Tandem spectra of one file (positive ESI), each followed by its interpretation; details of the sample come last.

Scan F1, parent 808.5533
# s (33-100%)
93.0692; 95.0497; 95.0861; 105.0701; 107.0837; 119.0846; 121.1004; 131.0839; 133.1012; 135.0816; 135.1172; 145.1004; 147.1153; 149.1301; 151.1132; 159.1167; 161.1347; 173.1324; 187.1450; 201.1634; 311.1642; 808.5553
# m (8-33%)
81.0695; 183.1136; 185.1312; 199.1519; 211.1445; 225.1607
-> C45H78NO11+; most likely C45H74O11 as [M+NH4]+. No structure assigned. Observed at 8.9 min.
Peak formulas, by exact mass: 81.0695 = C6H9+; 93.0692 = C7H9+; 105.0701 = C8H9+; 119.0846 = C9H11+; 131.0839 = C10H11+; 145.1004 = C11H13+; 147.1153 = C11H15+; 159.1167 = C12H15+; 173.1324 = C13H17+; 185.1312 = C14H17+; 201.1634 = C15H21+; 311.1642 = C20H23O3+; 808.5553 = precursor
Candidates for C45H74O11 [M+NH4]+, with the chance of each: 0.16 oligomycin A, CCC1C=CC=CCC(C)C(O)C(C)(O)C(=O)C(C)C(O)C(C)C(=O)C(C)C(O)C(C)C=CC(=O)OC2C(C)C(CC1)OC1(CCC(C)C(CC(C)O)O1)C2C; 0.84 other

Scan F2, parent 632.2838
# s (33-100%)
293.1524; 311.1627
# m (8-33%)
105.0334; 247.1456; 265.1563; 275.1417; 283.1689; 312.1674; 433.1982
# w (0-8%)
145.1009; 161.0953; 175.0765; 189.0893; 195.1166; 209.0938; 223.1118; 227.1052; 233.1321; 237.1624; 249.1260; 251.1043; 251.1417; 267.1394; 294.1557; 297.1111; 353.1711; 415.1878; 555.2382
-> C36H42NO9+; most likely C36H38O9 as [M+NH4]+. No structure assigned. Observed at 8.5 min.
Peak formulas, by exact mass: 105.0334 = C7H5O+; 145.1009 = C11H13+; 161.0953 = C11H13O+; 189.0893 = C12H13O2+; 195.1166 = C15H15+; 209.0938 = C15H13O+; 223.1118 = C16H15O+; 227.1052 = C15H15O2+; 233.1321 = C18H17+; 237.1624 = C18H21+; 247.1456 = C19H19+; 249.1260 = C18H17O+; 251.1043 = C17H15O2+; 251.1417 = C18H19O+; 265.1563 = C19H21O+; 275.1417 = C20H19O+; 283.1689 = C19H23O2+; 293.1524 = C20H21O2+; 297.1111 = C18H17O4+; 311.1627 = C20H23O3+; 353.1711 = C22H25O4+; 415.1878 = C27H27O4+; 433.1982 = C27H29O5+; 555.2382 = C34H35O7+ (loss of C2H7NO2)

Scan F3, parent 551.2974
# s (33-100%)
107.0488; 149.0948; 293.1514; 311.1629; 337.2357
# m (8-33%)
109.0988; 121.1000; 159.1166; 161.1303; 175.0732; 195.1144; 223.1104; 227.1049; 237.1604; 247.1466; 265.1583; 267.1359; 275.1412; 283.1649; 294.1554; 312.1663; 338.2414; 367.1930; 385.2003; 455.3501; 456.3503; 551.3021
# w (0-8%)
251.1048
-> The ion is C33H43O7+. Observed at 8.6 min.
Peak formulas, by exact mass: 107.0488 = C7H7O+; 149.0948 = C10H13O+; 159.1166 = C12H15+; 195.1144 = C15H15+; 223.1104 = C16H15O+; 227.1049 = C15H15O2+; 247.1466 = C19H19+; 251.1048 = C17H15O2+; 265.1583 = C19H21O+; 267.1359 = C18H19O2+; 275.1412 = C20H19O+; 293.1514 = C20H21O2+; 311.1629 = C20H23O3+; 337.2357 = C20H33O4+; 385.2003 = C23H29O5+; 551.3021 = precursor

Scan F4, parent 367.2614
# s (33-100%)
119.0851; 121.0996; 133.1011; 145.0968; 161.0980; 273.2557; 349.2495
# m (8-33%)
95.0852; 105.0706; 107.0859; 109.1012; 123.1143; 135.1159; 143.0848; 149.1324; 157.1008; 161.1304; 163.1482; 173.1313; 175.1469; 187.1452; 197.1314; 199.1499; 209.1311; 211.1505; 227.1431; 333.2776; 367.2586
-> Precursor ion composition C25H35O2+; no structure assigned. Observed at 8.6 min.
Peak formulas, by exact mass: 95.0852 = C7H11+; 107.0859 = C8H11+; 109.1012 = C8H13+; 119.0851 = C9H11+; 135.1159 = C10H15+; 143.0848 = C11H11+; 157.1008 = C12H13+; 163.1482 = C12H19+; 173.1313 = C13H17+; 175.1469 = C13H19+; 197.1314 = C15H17+; 209.1311 = C16H17+; 227.1431 = C16H19O+; 349.2495 = C25H33O+ (loss of H2O); 367.2586 = precursor

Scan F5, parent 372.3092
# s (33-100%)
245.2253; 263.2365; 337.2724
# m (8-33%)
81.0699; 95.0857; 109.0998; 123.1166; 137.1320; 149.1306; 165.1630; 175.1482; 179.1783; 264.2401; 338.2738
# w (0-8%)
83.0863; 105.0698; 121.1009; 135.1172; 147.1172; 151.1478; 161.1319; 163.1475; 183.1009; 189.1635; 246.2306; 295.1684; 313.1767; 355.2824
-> The ion is C21H42NO4+. Observed at 8.9 min.
Peak formulas, by exact mass: 81.0699 = C6H9+; 95.0857 = C7H11+; 109.0998 = C8H13+; 123.1166 = C9H15+; 137.1320 = C10H17+; 151.1478 = C11H19+; 163.1475 = C12H19+; 165.1630 = C12H21+; 175.1482 = C13H19+; 179.1783 = C13H23+; 183.1009 = C10H15O3+; 189.1635 = C14H21+; 245.2253 = C18H29+; 263.2365 = C18H31O+; 337.2724 = C21H37O3+ (loss of H2O + NH3); 355.2824 = C21H39O4+ (loss of NH3)

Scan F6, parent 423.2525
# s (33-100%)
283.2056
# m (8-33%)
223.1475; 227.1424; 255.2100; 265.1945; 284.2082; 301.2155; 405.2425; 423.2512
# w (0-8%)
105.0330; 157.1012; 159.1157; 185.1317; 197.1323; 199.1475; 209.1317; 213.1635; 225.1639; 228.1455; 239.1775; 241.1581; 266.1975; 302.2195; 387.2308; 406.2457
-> The ion is C27H35O4+. Observed at 8.5 min.
Peak formulas, by exact mass: 105.0330 = C7H5O+; 157.1012 = C12H13+; 199.1475 = C15H19+; 209.1317 = C16H17+; 223.1475 = C17H19+; 227.1424 = C16H19O+; 241.1581 = C17H21O+; 255.2100 = C19H27+; 265.1945 = C20H25+; 283.2056 = C20H27O+; 301.2155 = C20H29O2+; 387.2308 = C27H31O2+ (loss of 2 H2O); 405.2425 = C27H33O3+ (loss of H2O); 423.2512 = precursor

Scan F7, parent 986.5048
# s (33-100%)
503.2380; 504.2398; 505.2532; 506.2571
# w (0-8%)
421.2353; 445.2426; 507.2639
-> No annotation. Observed at 8.3 min.

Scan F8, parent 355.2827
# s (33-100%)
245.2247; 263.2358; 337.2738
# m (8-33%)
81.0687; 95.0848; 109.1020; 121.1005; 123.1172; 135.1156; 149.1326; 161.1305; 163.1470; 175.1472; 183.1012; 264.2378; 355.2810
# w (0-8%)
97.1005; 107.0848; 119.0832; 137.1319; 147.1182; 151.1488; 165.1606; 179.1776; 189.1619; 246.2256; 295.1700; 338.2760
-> Lipid MG 18:2 (C21H38O4, [M+H]+), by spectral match. Observed at 9.1 min.
Peak formulas, by exact mass: 81.0687 = C6H9+; 95.0848 = C7H11+; 97.1005 = C7H13+; 107.0848 = C8H11+; 123.1172 = C9H15+; 135.1156 = C10H15+; 137.1319 = C10H17+; 163.1470 = C12H19+; 175.1472 = C13H19+; 179.1776 = C13H23+; 189.1619 = C14H21+; 245.2247 = C18H29+; 263.2358 = C18H31O+ (loss of C3H8O3); 337.2738 = C21H37O3+ (loss of H2O); 355.2810 = precursor

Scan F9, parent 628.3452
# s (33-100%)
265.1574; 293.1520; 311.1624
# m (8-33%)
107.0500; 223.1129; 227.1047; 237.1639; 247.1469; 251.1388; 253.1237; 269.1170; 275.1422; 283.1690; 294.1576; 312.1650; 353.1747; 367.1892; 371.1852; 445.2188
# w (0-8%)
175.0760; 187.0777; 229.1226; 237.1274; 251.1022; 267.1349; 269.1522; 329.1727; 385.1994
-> C35H50NO9+; most likely C35H46O9 as [M+NH4]+. No structure assigned. Observed at 8.5 min.
Peak formulas, by exact mass: 227.1047 = C15H15O2+; 237.1274 = C17H17O+; 237.1639 = C18H21+; 247.1469 = C19H19+; 265.1574 = C19H21O+; 267.1349 = C18H19O2+; 269.1170 = C17H17O3+; 269.1522 = C18H21O2+; 275.1422 = C20H19O+; 283.1690 = C19H23O2+; 293.1520 = C20H21O2+; 311.1624 = C20H23O3+; 329.1727 = C20H25O4+; 353.1747 = C22H25O4+; 367.1892 = C23H27O4+; 371.1852 = C22H27O5+; 385.1994 = C23H29O5+; 445.2188 = C25H33O7+

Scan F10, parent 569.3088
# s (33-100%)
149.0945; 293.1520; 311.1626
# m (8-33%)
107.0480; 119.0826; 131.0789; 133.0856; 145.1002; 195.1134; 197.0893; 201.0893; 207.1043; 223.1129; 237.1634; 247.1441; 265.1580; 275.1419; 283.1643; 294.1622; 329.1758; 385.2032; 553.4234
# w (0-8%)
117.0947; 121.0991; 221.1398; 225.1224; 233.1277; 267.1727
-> The ion is C33H45O8+. Observed at 9.0 min.
Peak formulas, by exact mass: 107.0480 = C7H7O+; 145.1002 = C11H13+; 149.0945 = C10H13O+; 201.0893 = C13H13O2+; 237.1634 = C18H21+; 265.1580 = C19H21O+; 267.1727 = C19H23O+; 275.1419 = C20H19O+; 293.1520 = C20H21O2+; 311.1626 = C20H23O3+

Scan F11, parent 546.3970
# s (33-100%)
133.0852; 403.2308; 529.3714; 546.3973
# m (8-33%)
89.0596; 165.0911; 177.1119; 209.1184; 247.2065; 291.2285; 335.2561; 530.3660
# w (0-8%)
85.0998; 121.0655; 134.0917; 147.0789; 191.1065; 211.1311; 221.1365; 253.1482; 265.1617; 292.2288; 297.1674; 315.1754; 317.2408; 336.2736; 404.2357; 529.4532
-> C29H56NO8+; most likely C29H52O8 as [M+NH4]+. No structure assigned. Observed at 8.3 min.
Peak formulas, by exact mass: 147.0789 = C10H11O+; 165.0911 = C10H13O2+; 209.1184 = C15H15N+•; 291.2285 = C19H31O2+; 297.1674 = C16H25O5+; 403.2308 = C20H35O8+; 529.3714 = C29H53O8+ (loss of NH3); 530.3660 = C28H52NO8+ (loss of CH4); 546.3973 = precursor
Candidates for C29H52O8 [M+NH4]+, with the chance of each: 0.20 CCCCCCC(C)(C)c1ccc(OCCOCCOCCOCCOCCOCCOCCO)cc1; 0.15 CCCCCCCCCc1ccc(OCCOCCOCCOCCOCCOCCOCCO)cc1; 0.05 CCC(C)CCC(CC)c1ccc(OCCOCCOCCOCCOCCOCCOCCO)cc1; 0.04 CC(C)CCCCCCc1ccc(OCCOCCOCCOCCOCCOCCOCCO)cc1; 0.56 other

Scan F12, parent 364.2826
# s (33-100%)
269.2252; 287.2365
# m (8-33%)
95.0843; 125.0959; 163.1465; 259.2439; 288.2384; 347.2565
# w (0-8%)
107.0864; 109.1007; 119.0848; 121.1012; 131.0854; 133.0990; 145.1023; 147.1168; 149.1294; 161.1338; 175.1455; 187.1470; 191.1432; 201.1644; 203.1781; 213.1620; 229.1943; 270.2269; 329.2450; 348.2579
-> C22H38NO3+; most likely C22H34O3 as [M+NH4]+. No structure assigned. Observed at 8.7 min.
Peak formulas, by exact mass: 95.0843 = C7H11+; 109.1007 = C8H13+; 119.0848 = C9H11+; 125.0959 = C8H13O+; 163.1465 = C12H19+; 187.1470 = C14H19+; 203.1781 = C15H23+; 269.2252 = C20H29+ (loss of C2H9NO3); 287.2365 = C20H31O+ (loss of C2H7NO2); 347.2565 = C22H35O3+ (loss of NH3)

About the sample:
Species: Euphorbia lathyris
Acquired on: Maxis II q-TOF
Preparation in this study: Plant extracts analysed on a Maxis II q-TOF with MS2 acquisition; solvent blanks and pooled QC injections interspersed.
Study: Various plant parts
